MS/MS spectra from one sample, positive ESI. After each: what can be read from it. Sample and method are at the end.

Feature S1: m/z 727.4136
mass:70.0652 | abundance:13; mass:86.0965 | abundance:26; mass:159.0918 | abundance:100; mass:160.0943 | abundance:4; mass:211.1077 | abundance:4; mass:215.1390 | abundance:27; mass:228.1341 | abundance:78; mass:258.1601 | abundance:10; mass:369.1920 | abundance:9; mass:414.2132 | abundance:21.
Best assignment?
Ion C36H55N8O8+, likely [M+H]+ of C36H54N8O8; structure open. Class: Polypeptides. (p = 0.99). RT 3.8 min.
Peak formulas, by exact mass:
  70.0652 = C4H8N+
  86.0965 = C5H12N+
  159.0918 = C10H11N2+
  211.1077 = C10H15N2O3+
  215.1390 = C10H19N2O3+
  228.1341 = C10H18N3O3+
  258.1601 = C15H20N3O+
  369.1920 = C20H25N4O3+

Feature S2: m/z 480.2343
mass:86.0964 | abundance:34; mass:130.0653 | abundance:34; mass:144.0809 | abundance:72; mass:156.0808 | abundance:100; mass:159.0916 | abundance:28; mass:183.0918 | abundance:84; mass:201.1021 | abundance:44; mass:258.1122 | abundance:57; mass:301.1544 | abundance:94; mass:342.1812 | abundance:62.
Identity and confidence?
Ion C23H34N3O8+, likely [M+H]+ of C23H33N3O8; structure open. Class: Carboxylic acids and derivatives. (p = 0.96). RT 3.9 min.
Peak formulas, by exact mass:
  86.0964 = C5H12N+
  130.0653 = C9H8N+
  144.0809 = C10H10N+
  156.0808 = C11H10N+
  159.0916 = C10H11N2+
  183.0918 = C12H11N2+
  201.1021 = C12H13N2O+
  258.1122 = C15H16NO3+
  301.1544 = C17H21N2O3+
  342.1812 = C19H24N3O3+

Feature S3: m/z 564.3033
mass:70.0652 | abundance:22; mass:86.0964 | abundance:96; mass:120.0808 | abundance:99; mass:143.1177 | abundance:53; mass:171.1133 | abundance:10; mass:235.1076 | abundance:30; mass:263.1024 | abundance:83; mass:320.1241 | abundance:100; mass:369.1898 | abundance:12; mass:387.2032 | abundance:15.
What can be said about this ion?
Ion C27H42N5O8+, likely [M+H]+ of C27H41N5O8; structure open. Class: Polypeptides. (p = 1.00). RT 3.7 min.
Peak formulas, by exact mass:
  70.0652 = C4H8N+
  86.0964 = C5H12N+
  120.0808 = C8H10N+
  143.1177 = C7H15N2O+
  171.1133 = C8H15N2O2+
  235.1076 = C12H15N2O3+
  263.1024 = C13H15N2O4+
  320.1241 = C15H18N3O5+
  369.1898 = C19H29O7+
  387.2032 = C20H27N4O4+

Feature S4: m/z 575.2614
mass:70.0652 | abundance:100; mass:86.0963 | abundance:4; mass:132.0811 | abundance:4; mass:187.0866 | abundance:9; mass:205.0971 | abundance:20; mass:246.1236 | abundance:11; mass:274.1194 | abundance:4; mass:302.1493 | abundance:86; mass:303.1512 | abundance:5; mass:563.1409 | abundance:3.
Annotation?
Ion C30H35N6O6+, likely [M+H]+ of C30H34N6O6; structure open. (p = 0.97). RT 3.9 min.
Peak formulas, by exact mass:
  70.0652 = C4H8N+
  86.0963 = C5H12N+
  187.0866 = C11H11N2O+
  205.0971 = C11H13N2O2+
  246.1236 = C13H16N3O2+
  274.1194 = C14H16N3O3+
  302.1493 = C16H20N3O3+
Candidates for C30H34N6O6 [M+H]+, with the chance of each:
  0.18 NC(CO)C(=O)NC(Cc1c[nH]c2ccccc12)C(=O)N1CCCC1C(=O)NC(Cc1c[nH]c2ccccc12)C(=O)O (in silico)
  0.04 NC(Cc1c[nH]c2ccccc12)C(=O)NC(CO)C(=O)N1CCCC1C(=O)NC(Cc1c[nH]c2ccccc12)C(=O)O (in silico)
  0.78 not listed

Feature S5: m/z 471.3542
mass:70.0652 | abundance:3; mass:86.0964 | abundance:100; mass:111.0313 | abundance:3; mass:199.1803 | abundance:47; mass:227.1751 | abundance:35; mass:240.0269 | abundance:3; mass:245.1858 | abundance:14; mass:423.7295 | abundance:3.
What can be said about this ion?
Ion formula C24H47N4O5+; adduct and structure open. (p = 1.00). RT 4.0 min.
Peak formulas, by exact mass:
  86.0964 = C5H12N+
  199.1803 = C11H23N2O+
  227.1751 = C12H23N2O2+
  245.1858 = C12H25N2O3+

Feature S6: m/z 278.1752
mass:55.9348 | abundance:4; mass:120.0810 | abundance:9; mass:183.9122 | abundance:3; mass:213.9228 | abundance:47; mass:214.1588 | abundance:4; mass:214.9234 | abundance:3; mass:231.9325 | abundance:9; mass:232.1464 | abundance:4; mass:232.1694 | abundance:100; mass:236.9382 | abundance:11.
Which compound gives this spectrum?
Ion C16H24NO3+, likely [M+H]+ of C16H23NO3; structure open. (p = 0.98). RT 4.2 min.
Peak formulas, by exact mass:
  120.0810 = C8H10N+
  232.1694 = C15H22NO+ loss of CH2O2

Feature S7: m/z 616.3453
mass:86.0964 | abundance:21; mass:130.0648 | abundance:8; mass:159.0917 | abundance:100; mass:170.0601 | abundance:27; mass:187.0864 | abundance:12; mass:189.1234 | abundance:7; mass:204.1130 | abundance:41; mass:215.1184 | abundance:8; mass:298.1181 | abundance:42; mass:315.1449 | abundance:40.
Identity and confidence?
Ion C30H46N7O7+, likely [M+H]+ of C30H45N7O7; structure open. Class: Polypeptides. (p = 0.99). RT 3.8 min.
Peak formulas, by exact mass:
  86.0964 = C5H12N+
  130.0648 = C9H8N+
  159.0917 = C10H11N2+
  170.0601 = C11H8NO+
  187.0864 = C11H11N2O+
  189.1234 = C8H17N2O3+
  204.1130 = C11H14N3O+
  215.1184 = C13H15N2O+
  298.1181 = C16H16N3O3+
  315.1449 = C16H19N4O3+

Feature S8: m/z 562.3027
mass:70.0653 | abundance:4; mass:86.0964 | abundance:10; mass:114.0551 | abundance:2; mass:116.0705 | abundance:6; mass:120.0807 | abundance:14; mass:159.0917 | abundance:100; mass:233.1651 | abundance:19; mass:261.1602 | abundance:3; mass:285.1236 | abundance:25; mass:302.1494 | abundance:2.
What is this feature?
Ion formula C31H40N5O5+; adduct and structure open. (p = 1.00). RT 4.1 min.
Peak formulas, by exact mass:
  86.0964 = C5H12N+
  116.0705 = C5H10NO2+
  120.0807 = C8H10N+
  159.0917 = C10H11N2+
  233.1651 = C14H21N2O+
  285.1236 = C16H17N2O3+

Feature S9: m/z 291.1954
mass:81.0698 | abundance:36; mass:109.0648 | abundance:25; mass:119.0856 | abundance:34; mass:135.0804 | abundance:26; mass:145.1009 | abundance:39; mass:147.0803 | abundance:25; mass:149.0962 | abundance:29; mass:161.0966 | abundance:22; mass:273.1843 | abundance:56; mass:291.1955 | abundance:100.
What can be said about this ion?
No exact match. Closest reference: FA 18:2;O3 ([M+H-2H2O]+ 293.2111), shifted by -2.0157 (-H2). Ion formula C18H27O3+. The link is tentative. RT 4.0 min.
Peak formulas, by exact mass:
  81.0698 = C6H9+
  109.0648 = C7H9O+
  119.0856 = C9H11+
  135.0804 = C9H11O+
  145.1009 = C11H13+
  147.0803 = C10H11O+
  149.0962 = C10H13O+
  161.0966 = C11H13O+
  273.1843 = C18H25O2+ loss of H2O
  291.1955 = C18H27O3+ (precursor)

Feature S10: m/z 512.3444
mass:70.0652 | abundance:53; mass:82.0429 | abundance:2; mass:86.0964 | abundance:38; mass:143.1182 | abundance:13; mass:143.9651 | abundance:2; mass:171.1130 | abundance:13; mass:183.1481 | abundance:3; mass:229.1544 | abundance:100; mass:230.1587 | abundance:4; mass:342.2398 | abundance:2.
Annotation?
Ion formula C25H46N5O6+; adduct and structure open. (p = 0.99). RT 3.9 min.
Peak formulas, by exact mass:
  70.0652 = C4H8N+
  86.0964 = C5H12N+
  143.1182 = C7H15N2O+
  171.1130 = C8H15N2O2+
  229.1544 = C11H21N2O3+

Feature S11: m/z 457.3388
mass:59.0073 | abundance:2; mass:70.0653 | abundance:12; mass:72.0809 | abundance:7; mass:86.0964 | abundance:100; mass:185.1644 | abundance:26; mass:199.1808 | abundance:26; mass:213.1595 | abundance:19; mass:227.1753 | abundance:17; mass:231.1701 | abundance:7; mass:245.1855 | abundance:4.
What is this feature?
Ion formula C23H45N4O5+; adduct and structure open. (p = 1.00). RT 3.8 min.
Peak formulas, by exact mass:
  70.0653 = C4H8N+
  72.0809 = C4H10N+
  86.0964 = C5H12N+
  185.1644 = C10H21N2O+
  199.1808 = C11H23N2O+
  213.1595 = C11H21N2O2+
  227.1753 = C12H23N2O2+
  231.1701 = C11H23N2O3+

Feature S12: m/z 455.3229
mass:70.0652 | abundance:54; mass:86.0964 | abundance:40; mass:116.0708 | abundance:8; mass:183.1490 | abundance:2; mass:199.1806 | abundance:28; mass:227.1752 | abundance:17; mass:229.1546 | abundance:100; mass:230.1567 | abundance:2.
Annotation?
Ion formula C23H43N4O5+; adduct and structure open. (p = 1.00). RT 3.7 min.
Peak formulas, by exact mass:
  70.0652 = C4H8N+
  86.0964 = C5H12N+
  116.0708 = C5H10NO2+
  199.1806 = C11H23N2O+
  227.1752 = C12H23N2O2+
  229.1546 = C11H21N2O3+

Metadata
Source given for the study: Mammalia
MS platform: Q Exactive
Run details: method: LC-MS/MS, Q Exactive, DDA; material: in vitro digested food; extract: 50% methanol
Study: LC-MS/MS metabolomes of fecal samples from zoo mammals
